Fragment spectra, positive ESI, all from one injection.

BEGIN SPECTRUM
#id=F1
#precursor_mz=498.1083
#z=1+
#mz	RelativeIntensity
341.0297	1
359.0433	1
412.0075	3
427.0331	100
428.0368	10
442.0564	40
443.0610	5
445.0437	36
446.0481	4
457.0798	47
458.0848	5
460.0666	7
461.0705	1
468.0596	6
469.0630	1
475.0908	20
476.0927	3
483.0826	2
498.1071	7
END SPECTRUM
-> Not annotated. tR 5.5 min.

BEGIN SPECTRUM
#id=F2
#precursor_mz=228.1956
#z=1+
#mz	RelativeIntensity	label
55.0550	19	C4H7+
57.0706	11	C4H9+
67.0549	26	C5H7+
69.0704	25	C5H9+
81.0703	46	C6H9+
83.0860	48	C6H11+
93.0703	16	C7H9+
95.0859	100	C7H11+
97.1015	29	C7H13+
109.1014	65	C8H13+
111.0803	11	C7H11O+
119.0857	17	C9H11+
121.1009	10	C9H13+
123.1169	10	C9H15+
133.1013	17	C10H13+ loss of C3H13NO2
147.1170	13	C11H15+ loss of C2H11NO2
151.1474	12
163.9402	13
175.1479	64	C13H19+ loss of 2 H2O + NH3
193.1585	29	C13H21O+ loss of H2O + NH3
211.1692	10	C13H23O2+ loss of NH3
228.1973	15	precursor
END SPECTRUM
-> Ion formula C13H26NO2+; adduct and structure open. (p = 1.00). tR 5.4 min.

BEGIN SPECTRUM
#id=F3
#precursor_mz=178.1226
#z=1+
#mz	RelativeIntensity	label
58.0658	20	C3H8N+
59.0738	1
84.9602	1
88.0219	5
91.0546	8	C7H7+ loss of C4H9NO
95.0861	1
105.0701	1
107.0858	1
118.0863	2
119.0492	41	C8H7O+ loss of C3H9N
119.0856	1
120.0528	2
121.1010	2	C9H13+ loss of C2H3NO
125.0190	1
133.1012	1
150.0264	2
155.0295	2
155.9748	3
160.0752	1
161.0594	1
172.9518	1
178.1224	100	precursor
END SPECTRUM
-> Ion formula C11H16NO+; adduct and structure open. (p = 1.00). tR 5.4 min.
Structure candidates for C11H16NO [M]+, most likely first: (3-formylphenyl)methyl-trimethylazanium, C[N+](C)(C)Cc1cccc(C=O)c1 0.34; (2-formylphenyl)methyl-trimethylazanium, C[N+](C)(C)Cc1ccccc1C=O 0.27; trimethyl(phenacyl)azanium, C[N+](C)(C)CC(=O)c1ccccc1 0.16; (4-formylphenyl)methyl-trimethylazanium, C[N+](C)(C)Cc1ccc(C=O)cc1 0.04; something else 0.19

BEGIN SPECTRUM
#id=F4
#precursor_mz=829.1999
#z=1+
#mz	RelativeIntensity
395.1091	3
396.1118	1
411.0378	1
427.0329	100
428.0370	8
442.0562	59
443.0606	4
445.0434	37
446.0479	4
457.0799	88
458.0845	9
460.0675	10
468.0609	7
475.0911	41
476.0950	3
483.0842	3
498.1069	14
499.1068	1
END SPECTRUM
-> Unassigned. tR 5.5 min.

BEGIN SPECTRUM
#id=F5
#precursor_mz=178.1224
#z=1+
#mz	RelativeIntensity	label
58.0658	16	C3H8N+
59.0736	2
81.0703	1
84.9602	1
88.0219	4
91.0545	7	C7H7+ loss of C4H9NO
93.0702	1
95.0859	1
105.0700	1
119.0492	41	C8H7O+ loss of C3H9N
120.0523	2
121.1012	1
125.0189	1
133.1011	1
136.0755	1
150.0264	1
155.0293	1
155.9746	3
160.0754	1
161.0597	1
172.9519	1
178.1224	100	precursor
END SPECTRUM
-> Ion formula C11H16NO+; adduct and structure open. (p = 1.00). tR 5.6 min.
Structure candidates for C11H16NO [M]+, most likely first: (3-formylphenyl)methyl-trimethylazanium, C[N+](C)(C)Cc1cccc(C=O)c1 0.34; (2-formylphenyl)methyl-trimethylazanium, C[N+](C)(C)Cc1ccccc1C=O 0.27; trimethyl(phenacyl)azanium, C[N+](C)(C)CC(=O)c1ccccc1 0.16; (4-formylphenyl)methyl-trimethylazanium, C[N+](C)(C)Cc1ccc(C=O)cc1 0.04; something else 0.19

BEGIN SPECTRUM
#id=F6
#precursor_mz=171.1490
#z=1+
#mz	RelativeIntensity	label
55.0549	4	C4H7+
69.0704	4	C5H9+
72.0449	44	C3H6NO+ loss of C6H13N
83.0859	12	C6H11+ loss of C3H8N2O
86.0969	3
88.9530	24
89.0713	73	C3H9N2O+ loss of C6H10
89.9402	3
97.0079	4
106.9634	5
107.9506	3
109.1014	2
120.0239	3
125.9614	3
126.0913	4	C7H12NO+ loss of C2H7N
129.9792	2
130.0079	7
130.9664	11
147.9898	2
148.0182	7
148.9769	16
171.1490	100	precursor
END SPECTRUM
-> Ion formula C9H19N2O+; adduct and structure open. (p = 0.96). tR 5.5 min.
Structure candidates for C9H18N2O [M+H]+, most likely first: 3-Cyclohexyl-1,1-dimethylurea, CN(C)C(=O)NC1CCCCC1 0.37; something else 0.63

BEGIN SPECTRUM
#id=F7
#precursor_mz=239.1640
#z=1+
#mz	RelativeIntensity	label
57.0706	36	C4H9+
67.0547	17	C5H7+
69.0705	18	C5H9+
71.0860	12	C5H11+
81.0703	31	C6H9+
83.0861	18	C6H11+
89.0601	100
93.0701	14	C7H9+
95.0859	46	C7H11+
97.1012	11	C7H13+
105.0336	17	C7H5O+
109.1014	34	C8H13+
111.0805	12	C7H11O+
121.1010	17	C9H13+
133.0857	40
137.0960	12	C9H13O+
163.0753	13
198.0009	18
216.0117	23
216.0539	18
221.1525	14
239.1642	11	precursor
END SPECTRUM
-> Ion formula probably C14H23O3+. (p = 0.87). tR 5.4 min.

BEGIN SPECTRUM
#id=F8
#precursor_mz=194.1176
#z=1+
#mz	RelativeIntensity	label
56.9655	2
57.0707	3	C4H9+
58.0658	14	C3H8N+
59.0498	2	C3H7O+
81.0704	2	C6H9+
89.0601	9
95.0860	3	C7H11+ loss of C4H5NO2
105.0701	2	C8H9+ loss of C3H7NO2
109.1013	2	C8H13+ loss of C3H3NO2
109.9590	4
120.0810	2	C8H10N+ loss of C3H6O2
125.9644	3
133.0857	2
135.0440	37	C8H7O2+ loss of C3H9N
135.1169	2	C10H15+ loss of CHNO2
138.0660	9
141.9702	5
148.1115	4	C10H14N+ loss of CH2O2
149.0596	2	C9H9O2+ loss of C2H7N
170.9723	6
177.0545	4
194.1174	100	precursor
END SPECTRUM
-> Ion formula C11H16NO2+; adduct and structure open. (p = 0.97). tR 5.5 min.

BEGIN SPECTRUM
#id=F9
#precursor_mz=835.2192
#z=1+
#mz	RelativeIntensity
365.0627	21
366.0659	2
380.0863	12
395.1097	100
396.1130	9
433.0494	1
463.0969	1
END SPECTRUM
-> Not annotated. tR 5.5 min.

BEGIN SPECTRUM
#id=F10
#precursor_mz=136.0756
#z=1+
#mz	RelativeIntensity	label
67.0548	5	C5H7+ loss of C3H3NO
79.0546	7	C6H7+ loss of C2H3NO
80.0500	4	C5H6N+ loss of C3H4O
81.0703	12	C6H9+ loss of C2HNO
91.0546	100	C7H7+ loss of CH3NO
92.0581	5
93.0701	8	C7H9+ loss of HNCO
94.0655	4	C6H8N+ loss of C2H2O
95.0496	4	C6H7O+ loss of C2H3N
95.0608	5
95.0858	6
107.0495	4
107.0734	4
107.0858	9
108.0808	5	C7H10N+ loss of CO
109.0108	2
109.0650	16	C7H9O+ loss of HCN
109.0763	13
118.0653	28	C8H8N+ loss of H2O
119.0493	8	C8H7O+ loss of NH3
119.0858	9
136.0757	65	precursor
END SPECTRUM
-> Ion formula C8H10NO+; adduct and structure open. (p = 1.00). tR 5.6 min.

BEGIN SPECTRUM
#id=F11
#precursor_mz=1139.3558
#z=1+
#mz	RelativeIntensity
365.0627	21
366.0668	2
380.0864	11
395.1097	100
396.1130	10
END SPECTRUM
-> Unknown. tR 5.5 min.

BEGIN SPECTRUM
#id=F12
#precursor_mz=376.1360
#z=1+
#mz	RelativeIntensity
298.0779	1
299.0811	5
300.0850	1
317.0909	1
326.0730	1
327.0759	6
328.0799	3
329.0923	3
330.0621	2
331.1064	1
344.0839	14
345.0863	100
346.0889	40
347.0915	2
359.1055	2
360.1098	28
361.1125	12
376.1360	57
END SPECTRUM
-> Unknown. tR 5.5 min.

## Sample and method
Mass spectrometer: Q Exactive
Preparation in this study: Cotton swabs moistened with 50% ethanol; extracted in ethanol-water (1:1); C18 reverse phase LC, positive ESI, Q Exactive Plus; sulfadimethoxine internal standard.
Run type: standard
Method: C18 positive ESI Q Exactive Plus
Title: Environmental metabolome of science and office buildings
Keywords: built environment
